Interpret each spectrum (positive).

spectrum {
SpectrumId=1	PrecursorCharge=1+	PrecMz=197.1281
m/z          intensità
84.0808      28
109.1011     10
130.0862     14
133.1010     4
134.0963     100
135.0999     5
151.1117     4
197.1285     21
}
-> Ion formula C10H17N2O2+; adduct and structure open. Class: Carboxylic acids and derivatives. (p = 0.97). Eluted at 184 s.
Peaks: 84.0808: C5H10N+; 109.1011: C8H13+ loss of C2H4N2O2; 130.0862: C6H12NO2+ loss of C4H5N; 134.0963: C9H12N+ loss of CH5NO2; 197.1285: C10H17N2O2+ (precursor)

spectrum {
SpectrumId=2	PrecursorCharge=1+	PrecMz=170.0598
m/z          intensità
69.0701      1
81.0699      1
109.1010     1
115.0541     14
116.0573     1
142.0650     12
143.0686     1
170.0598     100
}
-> Ion formula C11H8NO+; adduct and structure open. (p = 1.00). Eluted at 186 s.
Peaks: 115.0541: C9H7+ loss of C2HNO; 142.0650: C10H8N+ loss of CO; 170.0598: C11H8NO+ (precursor)
Candidates for C11H9NO2 [M+H-H2O]+, with the chance of each: Indoleacrylic acid, O=C(O)C=Cc1c[nH]c2ccccc12, p=30%; 3-amino-2-naphthoic acid, Nc1cc2ccccc2cc1C(=O)O, p=4%; none of these, p=66%

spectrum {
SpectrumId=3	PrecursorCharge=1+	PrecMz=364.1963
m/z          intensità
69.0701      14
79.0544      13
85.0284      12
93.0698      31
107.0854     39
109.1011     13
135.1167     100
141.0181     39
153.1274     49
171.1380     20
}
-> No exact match. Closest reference: 2-(hydroxymethyl)-6-[4-(hydroxymethyl)-1-propan-2-ylcyclohex-3-en-1-yl]oxyoxane-3,4,5-triol, CC(C)C1(OC2OC(CO)C(O)C(O)C2O)CC=C(CO)CC1 ([M+NH4]+ 350.2173), shifted by +13.9793 (+O -H2). 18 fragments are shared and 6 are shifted. Formula C16H26O8, [M+NH4]+. Likely change: CH2 oxidized to a carbonyl. The formula is firmer than the structure. Eluted at 187 s.
Peaks: 69.0701: C5H9+; 79.0544: C6H7+; 85.0284: C4H5O2+; 93.0698: C7H9+; 107.0854: C8H11+; 109.1011: C8H13+; 135.1167: C10H15+; 141.0181: C6H5O4+; 153.1274: C10H17O+

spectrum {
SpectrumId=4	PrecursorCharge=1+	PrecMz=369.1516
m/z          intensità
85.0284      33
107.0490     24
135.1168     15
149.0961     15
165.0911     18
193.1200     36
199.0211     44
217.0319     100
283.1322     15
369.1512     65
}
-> Likely formula C16H26O8 ([M+Na]+, ion C16H26NaO8+). (p = 0.94). Eluted at 187 s.
Peaks: 85.0284: C4H5O2+; 107.0490: C7H7O+; 135.1168: C10H15+; 149.0961: C10H13O+; 165.0911: C10H13O2+; 193.1200: C10H18NaO2+; 199.0211: C6H8NaO6+; 217.0319: C6H10NaO7+; 369.1512: C16H26NaO8+ (precursor)

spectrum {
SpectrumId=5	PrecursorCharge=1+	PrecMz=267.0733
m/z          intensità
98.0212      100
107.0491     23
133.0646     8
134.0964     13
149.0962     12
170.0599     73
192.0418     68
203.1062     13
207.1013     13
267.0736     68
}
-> Likely formula C13H12N2O3 ([M+Na]+, ion C13H12N2NaO3+). (p = 0.96). Eluted at 188 s.
Peaks: 98.0212: C2H5NNaO2+; 107.0491: C7H7O+; 133.0646: C9H9O+; 170.0599: C11H8NO+ loss of C2H4NNaO2; 192.0418: C11H7NNaO+ loss of C2H5NO2; 267.0736: C13H12N2NaO3+ (precursor)
Candidates for C13H12N2O3 [M+Na]+, with the chance of each: Indolyl-3-acryloylglycine, O=C(O)CNC(=O)C=Cc1c[nH]c2ccccc12, p=18%; 2-[3-(1H-indol-2-yl)prop-2-enoylamino]acetic acid, O=C(O)CNC(=O)C=Cc1cc2ccccc2[nH]1, p=18%; none of these, p=64%

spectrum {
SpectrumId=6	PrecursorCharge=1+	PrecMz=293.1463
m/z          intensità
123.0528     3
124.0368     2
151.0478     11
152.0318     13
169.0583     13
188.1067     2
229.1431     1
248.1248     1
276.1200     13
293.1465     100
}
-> Ion formula C13H22N2NaO4+; adduct and structure open. Class: Carboxylic acids and derivatives. (p = 1.00). Eluted at 189 s.
Peaks: 123.0528: C4H8N2NaO+; 124.0368: C4H7NNaO2+; 151.0478: C5H8N2NaO2+; 152.0318: C5H7NNaO3+; 169.0583: C5H10N2NaO3+; 188.1067: C12H14NO+; 229.1431: C12H21O4+ loss of CHN2Na; 248.1248: C12H19NNaO3+ loss of CH3NO; 276.1200: C13H19NNaO4+ loss of NH3; 293.1465: C13H22N2NaO4+ (precursor)

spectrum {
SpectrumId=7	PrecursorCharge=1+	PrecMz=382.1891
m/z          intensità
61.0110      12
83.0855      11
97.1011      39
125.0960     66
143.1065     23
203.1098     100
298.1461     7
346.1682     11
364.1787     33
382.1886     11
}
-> Tentative composition C16H32NO7S+. (p = 0.51). Eluted at 189 s.
Peaks: 61.0110: C2H5S+; 83.0855: C6H11+; 97.1011: C7H13+; 125.0960: C8H13O+; 143.1065: C8H15O2+; 203.1098: C10H19O2S+; 298.1461: C15H24NO3S+ loss of CH8O4; 346.1682: C16H28NO5S+ loss of 2 H2O; 364.1787: C16H30NO6S+ loss of H2O; 382.1886: C16H32NO7S+ (precursor)

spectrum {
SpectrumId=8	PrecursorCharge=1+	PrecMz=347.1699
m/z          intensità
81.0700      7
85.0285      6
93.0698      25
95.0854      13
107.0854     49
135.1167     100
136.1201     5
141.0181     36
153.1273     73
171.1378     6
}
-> Likely formula C16H26O8 ([M+H]+, ion C16H27O8+). (p = 0.86). Eluted at 192 s.
Peaks: 81.0700: C6H9+; 85.0285: C4H5O2+; 93.0698: C7H9+; 95.0854: C7H11+; 107.0854: C8H11+; 135.1167: C10H15+; 141.0181: C6H5O4+; 153.1273: C10H17O+; 171.1378: C10H19O2+

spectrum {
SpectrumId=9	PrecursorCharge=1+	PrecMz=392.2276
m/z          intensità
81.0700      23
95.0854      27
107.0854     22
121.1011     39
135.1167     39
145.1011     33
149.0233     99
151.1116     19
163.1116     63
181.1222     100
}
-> Likely formula C18H30O8 ([M+NH4]+, ion C18H34NO8+). (p = 0.98). Eluted at 193 s.
Peaks: 81.0700: C6H9+; 95.0854: C7H11+; 107.0854: C8H11+; 121.1011: C9H13+; 135.1167: C10H15+; 145.1011: C11H13+; 149.0233: C8H5O3+; 151.1116: C10H15O+; 163.1116: C11H15O+; 181.1222: C11H17O2+

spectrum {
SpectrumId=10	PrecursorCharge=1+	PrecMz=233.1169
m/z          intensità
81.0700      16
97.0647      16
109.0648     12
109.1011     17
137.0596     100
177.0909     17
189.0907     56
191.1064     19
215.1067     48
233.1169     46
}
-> Ion formula C14H17O3+; adduct and structure open. (p = 1.00). Eluted at 193 s.
Peaks: 81.0700: C6H9+; 97.0647: C6H9O+; 109.0648: C7H9O+; 109.1011: C8H13+; 137.0596: C8H9O2+ loss of C6H8O; 177.0909: C11H13O2+ loss of C3H4O; 189.0907: C12H13O2+ loss of C2H4O; 191.1064: C12H15O2+ loss of C2H2O; 215.1067: C14H15O2+ loss of H2O; 233.1169: C14H17O3+ (precursor)

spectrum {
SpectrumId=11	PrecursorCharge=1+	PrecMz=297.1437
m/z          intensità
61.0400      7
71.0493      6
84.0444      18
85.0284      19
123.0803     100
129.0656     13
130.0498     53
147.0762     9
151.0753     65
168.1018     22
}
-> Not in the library, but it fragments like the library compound (CC=CC=CC(=O)NC(CCC(N)=O)C(=O)O) offset by +56.0262 = +C3H4O. (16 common, 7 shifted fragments) Likely C14H20N2O5, observed as [M+H]+. The link is tentative. Eluted at 194 s.
Peaks: 71.0493: C4H7O+; 84.0444: C4H6NO+; 85.0284: C4H5O2+; 123.0803: C8H11O+; 129.0656: C5H9N2O2+; 130.0498: C5H8NO3+; 147.0762: C5H11N2O3+; 151.0753: C9H11O2+; 168.1018: C9H14NO2+

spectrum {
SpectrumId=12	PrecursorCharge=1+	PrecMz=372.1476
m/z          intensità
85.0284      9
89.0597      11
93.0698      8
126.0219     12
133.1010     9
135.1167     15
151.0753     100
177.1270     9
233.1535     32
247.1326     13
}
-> Likely formula C17H25NO6S ([M+H]+, ion C17H26NO6S+). Class: Benzopyrans. (p = 0.95). Eluted at 195 s.
Peaks: 85.0284: C4H5O2+; 89.0597: C4H9O2+; 93.0698: C7H9+; 126.0219: C2H8NO3S+; 133.1010: C10H13+; 135.1167: C10H15+; 151.0753: C9H11O2+; 177.1270: C12H17O+; 233.1535: C15H21O2+; 247.1326: C15H19O3+
Candidates for C17H25NO6S [M+H]+, with the chance of each: Cc1c(O)cc2c(c1C)OC(C)(CCC(=O)NCCS(=O)(=O)O)CC2 (in silico), p=21%; none of these, p=79%

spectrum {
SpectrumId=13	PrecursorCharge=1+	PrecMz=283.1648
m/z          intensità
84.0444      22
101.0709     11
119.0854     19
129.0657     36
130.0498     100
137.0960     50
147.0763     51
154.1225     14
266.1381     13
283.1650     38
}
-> Ion formula C14H23N2O4+; adduct and structure open. Class: Carboxylic acids and derivatives. (p = 0.99). Eluted at 196 s.
Peaks: 84.0444: C4H6NO+; 101.0709: C4H9N2O+; 119.0854: C9H11+; 129.0657: C5H9N2O2+; 130.0498: C5H8NO3+; 137.0960: C9H13O+; 147.0763: C5H11N2O3+; 154.1225: C9H16NO+; 266.1381: C14H20NO4+ loss of NH3; 283.1650: C14H23N2O4+ (precursor)

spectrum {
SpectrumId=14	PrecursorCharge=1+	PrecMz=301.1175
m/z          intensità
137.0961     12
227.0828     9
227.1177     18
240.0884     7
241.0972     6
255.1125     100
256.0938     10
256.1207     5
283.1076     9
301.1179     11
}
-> Likely formula C16H16N2O4 ([M+H]+, ion C16H17N2O4+). (p = 0.84). Eluted at 197 s.
Peaks: 137.0961: C9H13O+; 227.1177: C14H15N2O+ loss of C2H2O3; 241.0972: C14H13N2O2+ loss of C2H4O2; 255.1125: C15H15N2O2+ loss of CH2O2; 283.1076: C16H15N2O3+ loss of H2O; 301.1179: C16H17N2O4+ (precursor)

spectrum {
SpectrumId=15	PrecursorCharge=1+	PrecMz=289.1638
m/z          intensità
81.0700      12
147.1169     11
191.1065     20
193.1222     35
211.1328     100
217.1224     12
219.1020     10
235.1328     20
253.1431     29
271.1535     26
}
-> Likely formula C14H24O6 ([M+H]+, ion C14H25O6+). (p = 0.81). Eluted at 197 s.
Peaks: 81.0700: C6H9+; 147.1169: C11H15+; 191.1065: C12H15O2+ loss of C2H10O4; 193.1222: C12H17O2+ loss of C2H8O4; 211.1328: C12H19O3+ loss of C2H6O3; 217.1224: C14H17O2+ loss of H8O4; 219.1020: C13H15O3+ loss of CH10O3; 235.1328: C14H19O3+ loss of 3 H2O; 253.1431: C14H21O4+ loss of 2 H2O; 271.1535: C14H23O5+ loss of H2O

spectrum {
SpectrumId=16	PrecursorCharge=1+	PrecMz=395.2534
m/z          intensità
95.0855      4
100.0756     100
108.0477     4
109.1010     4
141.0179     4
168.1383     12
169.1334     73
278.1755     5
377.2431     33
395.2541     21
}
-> Tentative composition C21H35N2O5+. (p = 0.73). Eluted at 200 s.
Peaks: 95.0855: C7H11+; 100.0756: C5H10NO+; 109.1010: C8H13+; 168.1383: C10H18NO+; 169.1334: C9H17N2O+; 278.1755: C16H24NO3+; 377.2431: C21H33N2O4+ loss of H2O; 395.2541: C21H35N2O5+ (precursor)

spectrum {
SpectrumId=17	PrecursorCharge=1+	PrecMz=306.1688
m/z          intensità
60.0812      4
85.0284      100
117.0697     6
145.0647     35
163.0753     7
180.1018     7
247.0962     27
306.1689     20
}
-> Ion formula C17H24NO4+; adduct and structure open. (p = 1.00). Eluted at 201 s.
Peaks: 85.0284: C4H5O2+; 117.0697: C9H9+; 145.0647: C10H9O+; 163.0753: C10H11O2+; 180.1018: C10H14NO2+; 247.0962: C14H15O4+ loss of C3H9N; 306.1689: C17H24NO4+ (precursor)

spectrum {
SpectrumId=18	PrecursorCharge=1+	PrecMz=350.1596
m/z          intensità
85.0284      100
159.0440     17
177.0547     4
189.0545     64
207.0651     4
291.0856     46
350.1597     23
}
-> Ion formula C18H24NO6+; adduct and structure open. (p = 0.92). Eluted at 202 s.
Peaks: 85.0284: C4H5O2+; 159.0440: C10H7O2+; 177.0547: C10H9O3+; 189.0545: C11H9O3+; 207.0651: C11H11O4+; 291.0856: C15H15O6+ loss of C3H9N; 350.1597: C18H24NO6+ (precursor)

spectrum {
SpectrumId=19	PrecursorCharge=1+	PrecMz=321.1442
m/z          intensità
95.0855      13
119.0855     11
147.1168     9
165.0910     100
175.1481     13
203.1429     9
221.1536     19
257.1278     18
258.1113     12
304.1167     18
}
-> Ion formula C16H21N2O5+; adduct and structure open. (p = 0.97). Eluted at 202 s.
Peaks: 95.0855: C7H11+; 119.0855: C9H11+; 147.1168: C11H15+; 165.0910: C10H13O2+; 175.1481: C13H19+; 203.1429: C14H19O+; 221.1536: C14H21O2+ loss of C2N2O3; 257.1278: C15H17N2O2+ loss of CH2O2 + H2O; 258.1113: C15H16NO3+ loss of CH5NO2; 304.1167: C16H18NO5+ loss of NH3

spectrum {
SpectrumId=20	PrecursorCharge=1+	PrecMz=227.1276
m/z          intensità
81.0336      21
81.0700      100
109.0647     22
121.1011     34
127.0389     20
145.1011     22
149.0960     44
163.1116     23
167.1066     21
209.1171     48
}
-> Level 3: related to the [M+H-H2O]+ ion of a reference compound, CC(=O)CCCCC(=O)CCCCC(=O)O, with +O (+15.9949 Da). 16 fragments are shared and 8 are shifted. Ion formula C12H19O4+. The link is tentative. Eluted at 203 s.
Peaks: 81.0336: C5H5O+; 81.0700: C6H9+; 109.0647: C7H9O+; 121.1011: C9H13+; 127.0389: C6H7O3+; 149.0960: C10H13O+ loss of C2H6O3; 163.1116: C11H15O+ loss of CH2O2 + H2O; 167.1066: C10H15O2+ loss of C2H4O2; 209.1171: C12H17O3+ loss of H2O

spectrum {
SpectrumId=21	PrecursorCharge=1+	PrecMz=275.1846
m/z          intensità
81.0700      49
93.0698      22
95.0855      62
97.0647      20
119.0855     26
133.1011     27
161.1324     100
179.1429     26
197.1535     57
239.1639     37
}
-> Likely formula C14H26O5 ([M+H]+, ion C14H27O5+). (p = 0.99). Eluted at 207 s.
Peaks: 81.0700: C6H9+; 93.0698: C7H9+; 95.0855: C7H11+; 97.0647: C6H9O+; 119.0855: C9H11+; 133.1011: C10H13+; 161.1324: C12H17+; 179.1429: C12H19O+ loss of C2H8O4; 197.1535: C12H21O2+ loss of C2H6O3; 239.1639: C14H23O3+ loss of 2 H2O

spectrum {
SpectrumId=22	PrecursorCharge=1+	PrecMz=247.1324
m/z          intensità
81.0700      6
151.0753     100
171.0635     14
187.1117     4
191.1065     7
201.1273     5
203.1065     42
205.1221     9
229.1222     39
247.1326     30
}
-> Ion formula C15H19O3+; adduct and structure open. Class: Benzopyrans. (p = 1.00). Eluted at 207 s.
Peaks: 81.0700: C6H9+; 151.0753: C9H11O2+ loss of C6H8O; 187.1117: C13H15O+ loss of C2H4O2; 191.1065: C12H15O2+ loss of C3H4O; 201.1273: C14H17O+ loss of CH2O2; 203.1065: C13H15O2+ loss of C2H4O; 205.1221: C13H17O2+ loss of C2H2O; 229.1222: C15H17O2+ loss of H2O; 247.1326: C15H19O3+ (precursor)

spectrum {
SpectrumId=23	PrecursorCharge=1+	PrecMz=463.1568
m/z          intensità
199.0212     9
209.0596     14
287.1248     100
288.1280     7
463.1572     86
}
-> Likely formula C21H28O10 ([M+Na]+, ion C21H28NaO10+). (p = 0.95). Eluted at 208 s.
Peaks: 199.0212: C6H8NaO6+; 209.0596: C14H9O2+; 287.1248: C15H20NaO4+; 463.1572: C21H28NaO10+ (precursor)
Candidates for C21H28O10 [M+Na]+, with the chance of each: gamma-CEHC glucuronide, Cc1c(OC2OC(C(=O)O)C(O)C(O)C2O)cc2c(c1C)OC(C)(CCC(=O)O)CC2, p=44%; none of these, p=56%

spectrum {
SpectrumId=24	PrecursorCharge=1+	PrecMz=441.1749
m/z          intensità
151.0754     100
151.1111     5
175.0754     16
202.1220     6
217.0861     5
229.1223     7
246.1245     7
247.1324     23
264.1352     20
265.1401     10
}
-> Likely formula C21H28O10 ([M+H]+, ion C21H29O10+). Class: Organooxygen compounds. (p = 0.93). Eluted at 209 s.
Peaks: 151.0754: C9H11O2+; 151.1111: C10H15O+; 175.0754: C11H11O2+; 217.0861: C13H13O3+; 229.1223: C15H17O2+; 247.1324: C15H19O3+; 264.1352: C15H20O4+•
Candidates for C21H28O10 [M+H]+, with the chance of each: gamma-CEHC glucuronide, Cc1c(OC2OC(C(=O)O)C(O)C(O)C2O)cc2c(c1C)OC(C)(CCC(=O)O)CC2, p=22%; none of these, p=78%

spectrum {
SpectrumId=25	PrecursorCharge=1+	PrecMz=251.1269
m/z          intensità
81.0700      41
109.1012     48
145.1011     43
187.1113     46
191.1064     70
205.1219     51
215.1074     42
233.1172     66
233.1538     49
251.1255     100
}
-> Not annotated. Eluted at 211 s.

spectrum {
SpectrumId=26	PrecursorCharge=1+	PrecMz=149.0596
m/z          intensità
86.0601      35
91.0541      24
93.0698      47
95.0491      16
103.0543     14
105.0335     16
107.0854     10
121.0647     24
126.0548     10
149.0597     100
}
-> Ion formula C9H9O2+; adduct and structure open. (p = 0.99). Eluted at 211 s.
Peaks: 91.0541: C7H7+ loss of C2H2O2; 93.0698: C7H9+ loss of C2O2; 95.0491: C6H7O+ loss of C3H2O; 103.0543: C8H7+ loss of CH2O2; 105.0335: C7H5O+ loss of C2H4O; 121.0647: C8H9O+ loss of CO; 149.0597: C9H9O2+ (precursor)

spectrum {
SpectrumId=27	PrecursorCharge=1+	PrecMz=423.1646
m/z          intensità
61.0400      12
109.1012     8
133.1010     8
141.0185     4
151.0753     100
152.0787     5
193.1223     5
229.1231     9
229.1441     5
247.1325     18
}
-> Ion formula C21H27O9+; adduct and structure open. (p = 0.98). Eluted at 212 s.
Peaks: 109.1012: C8H13+; 133.1010: C10H13+; 141.0185: C6H5O4+; 151.0753: C9H11O2+; 193.1223: C12H17O2+; 229.1231: C15H17O2+; 229.1441: C12H21O4+; 247.1325: C15H19O3+

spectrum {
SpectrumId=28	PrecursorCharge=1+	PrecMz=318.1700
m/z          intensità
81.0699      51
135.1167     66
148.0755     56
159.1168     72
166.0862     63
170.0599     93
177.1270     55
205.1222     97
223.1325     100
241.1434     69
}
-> The ion is best explained as C18H24NO4+. Eluted at 212 s.
Peaks: 81.0699: C6H9+; 135.1167: C10H15+; 159.1168: C12H15+; 166.0862: C9H12NO2+; 170.0599: C11H8NO+; 177.1270: C12H17O+; 205.1222: C13H17O2+; 223.1325: C13H19O3+ loss of C5H5NO; 241.1434: C13H21O4+ loss of C5H3N

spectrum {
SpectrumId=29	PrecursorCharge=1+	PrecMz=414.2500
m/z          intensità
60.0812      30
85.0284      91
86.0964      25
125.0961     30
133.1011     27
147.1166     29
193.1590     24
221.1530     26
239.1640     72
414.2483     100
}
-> Ion formula C21H36NO7+; adduct and structure open. (p = 0.93). Eluted at 212 s.
Peaks: 60.0812: C3H10N+; 85.0284: C4H5O2+; 86.0964: C5H12N+; 125.0961: C8H13O+; 133.1011: C10H13+; 147.1166: C11H15+; 193.1590: C13H21O+; 221.1530: C14H21O2+; 239.1640: C14H23O3+; 414.2483: C21H36NO7+ (precursor)

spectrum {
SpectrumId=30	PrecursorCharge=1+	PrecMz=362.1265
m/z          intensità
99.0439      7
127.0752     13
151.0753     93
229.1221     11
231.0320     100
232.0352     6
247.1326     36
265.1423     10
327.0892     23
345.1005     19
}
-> Likely formula C15H20O7S ([M+NH4]+, ion C15H24NO7S+). (p = 0.97). Eluted at 213 s.
Peaks: 99.0439: C5H7O2+; 127.0752: C7H11O2+; 151.0753: C9H11O2+; 231.0320: C9H11O5S+; 265.1423: C15H21O4+ loss of H3NO3S; 327.0892: C15H19O6S+ loss of H2O + NH3; 345.1005: C15H21O7S+ loss of NH3
Candidates for C15H20O7S [M+NH4]+, with the chance of each: gamma-CEHC sulfate, Cc1c(OS(=O)(=O)O)cc2c(c1C)OC(C)(CCC(=O)O)CC2, p=49%; CC1(CCC(=O)O)CCc2cccc(CCOS(=O)(=O)O)c2O1, p=3%; none of these, p=48%

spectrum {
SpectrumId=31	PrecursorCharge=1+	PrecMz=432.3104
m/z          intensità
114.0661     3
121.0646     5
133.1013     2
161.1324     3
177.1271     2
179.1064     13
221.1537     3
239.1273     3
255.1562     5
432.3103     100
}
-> Ion formula C26H42NO4+; adduct and structure open. (p = 0.99). Eluted at 214 s.
Peaks: 121.0646: C8H9O+; 133.1013: C10H13+; 161.1324: C12H17+; 177.1271: C12H17O+; 179.1064: C11H15O2+; 221.1537: C14H21O2+; 239.1273: C13H19O4+; 432.3103: C26H42NO4+ (precursor)

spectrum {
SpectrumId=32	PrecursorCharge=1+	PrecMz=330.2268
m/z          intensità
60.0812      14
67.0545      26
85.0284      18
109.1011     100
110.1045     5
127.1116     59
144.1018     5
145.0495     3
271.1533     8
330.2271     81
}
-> Likely formula C17H31NO5 ([M+H]+, ion C17H32NO5+). (p = 0.90). Eluted at 215 s.
Peaks: 60.0812: C3H10N+; 67.0545: C5H7+; 85.0284: C4H5O2+; 109.1011: C8H13+; 127.1116: C8H15O+; 144.1018: C7H14NO2+; 271.1533: C14H23O5+ loss of C3H9N; 330.2271: C17H32NO5+ (precursor)

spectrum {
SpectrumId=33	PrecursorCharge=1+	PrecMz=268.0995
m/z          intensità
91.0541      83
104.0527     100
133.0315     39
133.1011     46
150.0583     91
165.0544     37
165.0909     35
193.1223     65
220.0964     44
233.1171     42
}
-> Likely formula C13H17NO3S ([M+H]+, ion C13H18NO3S+). Class: Carboxylic acids and derivatives. (p = 0.98). Eluted at 218 s.
Peaks: 91.0541: C7H7+; 104.0527: C4H10NS+; 133.0315: C5H9O2S+; 133.1011: C10H13+; 150.0583: C5H12NO2S+; 165.0544: C9H9O3+; 165.0909: C10H13O2+; 193.1223: C12H17O2+ loss of CHNOS; 220.0964: C12H14NO3+ loss of CH4S
Candidates for C13H17NO3S [M+H]+, with the chance of each: N-phenylacetyl-methionine, CSCCC(NC(=O)Cc1ccccc1)C(=O)O, p=13%; none of these, p=87%

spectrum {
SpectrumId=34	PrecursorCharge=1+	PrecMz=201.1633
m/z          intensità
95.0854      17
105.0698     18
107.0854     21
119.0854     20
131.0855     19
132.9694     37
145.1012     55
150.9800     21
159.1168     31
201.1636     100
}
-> Ion formula C15H21+; adduct and structure open. (p = 0.98). Eluted at 218 s.
Peaks: 95.0854: C7H11+; 105.0698: C8H9+ loss of C7H12; 107.0854: C8H11+ loss of C7H10; 119.0854: C9H11+ loss of C6H10; 131.0855: C10H11+ loss of C5H10; 145.1012: C11H13+ loss of C4H8; 159.1168: C12H15+ loss of C3H6; 201.1636: C15H21+ (precursor)

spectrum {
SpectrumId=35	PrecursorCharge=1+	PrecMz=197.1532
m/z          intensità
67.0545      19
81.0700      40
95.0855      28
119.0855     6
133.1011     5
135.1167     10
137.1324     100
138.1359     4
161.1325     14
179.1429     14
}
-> Ion formula C12H21O2+; adduct and structure open. (p = 1.00). Eluted at 220 s.
Peaks: 67.0545: C5H7+; 81.0700: C6H9+; 95.0855: C7H11+; 119.0855: C9H11+ loss of C3H10O2; 133.1011: C10H13+ loss of C2H8O2; 135.1167: C10H15+ loss of C2H6O2; 137.1324: C10H17+ loss of C2H4O2; 161.1325: C12H17+ loss of 2 H2O; 179.1429: C12H19O+ loss of H2O

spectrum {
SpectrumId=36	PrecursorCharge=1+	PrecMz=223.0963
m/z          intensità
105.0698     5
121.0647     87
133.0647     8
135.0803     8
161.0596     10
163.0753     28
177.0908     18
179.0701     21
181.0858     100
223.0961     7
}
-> Ion formula C12H15O4+; adduct and structure open. (p = 1.00). Eluted at 223 s.
Peaks: 105.0698: C8H9+; 121.0647: C8H9O+; 133.0647: C9H9O+ loss of C3H6O3; 135.0803: C9H11O+ loss of C3H4O3; 161.0596: C10H9O2+ loss of C2H6O2; 163.0753: C10H11O2+ loss of C2H4O2; 177.0908: C11H13O2+ loss of CH2O2; 179.0701: C10H11O3+ loss of C2H4O; 181.0858: C10H13O3+ loss of C2H2O; 223.0961: C12H15O4+ (precursor)

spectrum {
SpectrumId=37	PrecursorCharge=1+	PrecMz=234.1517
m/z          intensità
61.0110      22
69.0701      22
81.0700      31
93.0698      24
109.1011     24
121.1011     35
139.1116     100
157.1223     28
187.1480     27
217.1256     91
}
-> Tentative composition C11H24NO2S+. (p = 0.56). Eluted at 223 s.
Peaks: 61.0110: C2H5S+; 69.0701: C5H9+; 81.0700: C6H9+; 93.0698: C7H9+; 109.1011: C8H13+; 121.1011: C9H13+; 139.1116: C9H15O+ loss of C2H9NOS; 157.1223: C9H17O2+ loss of C2H7NS; 217.1256: C11H21O2S+ loss of NH3

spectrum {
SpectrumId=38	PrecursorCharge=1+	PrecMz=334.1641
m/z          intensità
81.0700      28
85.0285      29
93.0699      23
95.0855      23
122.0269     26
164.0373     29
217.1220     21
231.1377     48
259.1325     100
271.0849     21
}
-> Ion formula C18H24NO5+; adduct and structure open. (p = 0.97). Eluted at 226 s.
Peaks: 81.0700: C6H9+; 85.0285: C4H5O2+; 93.0699: C7H9+; 95.0855: C7H11+; 217.1220: C14H17O2+; 231.1377: C15H19O2+; 259.1325: C16H19O3+ loss of C2H5NO2

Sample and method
Organism: Homo sapiens
Mass spectrometer: Q Exactive
Preparation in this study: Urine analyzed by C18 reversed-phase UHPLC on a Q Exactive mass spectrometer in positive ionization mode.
Run details: clinical group: type 1 diabetes; method: C18 RP-UHPLC positive mode, Q Exactive; material: urine
Study: SEED Grants - - Urine
Tags: GNPS, Urine, SEED Grants, Metabolomics
Accession: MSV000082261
